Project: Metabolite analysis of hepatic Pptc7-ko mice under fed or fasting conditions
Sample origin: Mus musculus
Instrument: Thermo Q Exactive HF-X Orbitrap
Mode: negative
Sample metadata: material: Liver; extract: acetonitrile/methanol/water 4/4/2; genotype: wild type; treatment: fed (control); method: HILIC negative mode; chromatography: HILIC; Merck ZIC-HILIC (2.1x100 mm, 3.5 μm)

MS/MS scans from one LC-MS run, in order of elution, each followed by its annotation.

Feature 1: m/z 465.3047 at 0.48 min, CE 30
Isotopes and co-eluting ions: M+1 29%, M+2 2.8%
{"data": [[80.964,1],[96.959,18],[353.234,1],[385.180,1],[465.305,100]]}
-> Fragment formulas: 96.959 HO4S-, 80.964 HO3S-. C27H45O4S-; most likely C27H46O4S as [M-H]-. No structure assigned. Likely class: Steroids and steroid derivatives.
Chance of each structure for C27H46O4S [M-H]-: 0.38 cholesterol sulfate, CC(C)CCCC(C)C1CCC2C3CC=C4CC(OS(=O)(=O)O)CCC4(C)C3CCC12C; 0.07 CC(CCC(C)(C)C)C1CCC2C3CC=C4CC(OS(=O)(=O)O)CCC4(C)C3CCC12C; 0.06 CC(C)CCCC(C)C1CCC2C3CC=C4CCCC(OS(=O)(=O)O)C4(C)C3CCC12C; 0.06 CC(C)CCCC(C)C1CCC2C3CC=C4CC(O)(S(=O)(=O)O)CCC4(C)C3CCC12C; 0.05 CC(C)CCCC(C)C1CC2C3CC=C4CC(OS(=O)(=O)O)CCC4(C)C3CCC2(C)C1; 0.38 something else

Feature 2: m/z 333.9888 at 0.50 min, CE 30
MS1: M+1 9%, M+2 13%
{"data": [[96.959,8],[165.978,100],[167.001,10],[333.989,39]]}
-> Peaks explained: 167.001 C4H7O5S-, 165.978 C7H4NS2-, 96.959 HO4S-. C11H12NO5S3-; most likely C11H13NO5S3 as [M-H]-. No structure assigned. Likely class: Benzothiazoles.
Chance of each structure for C11H13NO5S3 [M-H]-: 0.11 O=S(=O)(O)OCCOCCSc1nc2ccccc2s1 (in silico); 0.89 something else

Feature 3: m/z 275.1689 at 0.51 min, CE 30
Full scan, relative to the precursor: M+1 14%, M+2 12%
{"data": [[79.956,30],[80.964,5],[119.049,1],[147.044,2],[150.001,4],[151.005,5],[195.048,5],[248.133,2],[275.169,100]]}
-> The ion is C14H27O3S-. Another ion of the same compound would help confirm this.

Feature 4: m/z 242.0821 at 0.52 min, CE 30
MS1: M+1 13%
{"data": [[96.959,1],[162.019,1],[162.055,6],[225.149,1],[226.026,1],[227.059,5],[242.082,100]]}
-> Ion formula probably C14H12NO3-.

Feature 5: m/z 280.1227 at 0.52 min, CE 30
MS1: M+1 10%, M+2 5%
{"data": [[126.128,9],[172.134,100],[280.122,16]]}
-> Assigned ions: 172.134 C9H18NO2-, 126.128 C8H16N-. The ion is C11H22NO5S-. Likely class: Fatty Acyls.

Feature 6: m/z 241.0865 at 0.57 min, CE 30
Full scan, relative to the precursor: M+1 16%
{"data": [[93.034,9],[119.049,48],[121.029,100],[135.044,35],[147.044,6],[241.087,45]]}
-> Main product ions: 135.044 C8H7O2-, 121.029 C7H5O2-, 119.049 C8H7O-. The ion is C15H13O3-.

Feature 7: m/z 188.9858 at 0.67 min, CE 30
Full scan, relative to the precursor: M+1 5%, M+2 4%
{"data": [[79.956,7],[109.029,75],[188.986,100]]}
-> C6H5O5S-; most likely C6H6O5S as [M-H]-. No structure assigned.
Chance of each structure for C6H6O5S [M-H]-: 0.33 Pyrocatechol sulfate, O=S(=O)(O)Oc1ccccc1O; 0.05 Quinol sulfate, O=S(=O)(O)Oc1ccc(O)cc1; 0.62 something else

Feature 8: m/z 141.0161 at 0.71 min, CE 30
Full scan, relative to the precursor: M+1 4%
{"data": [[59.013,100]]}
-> Unknown.
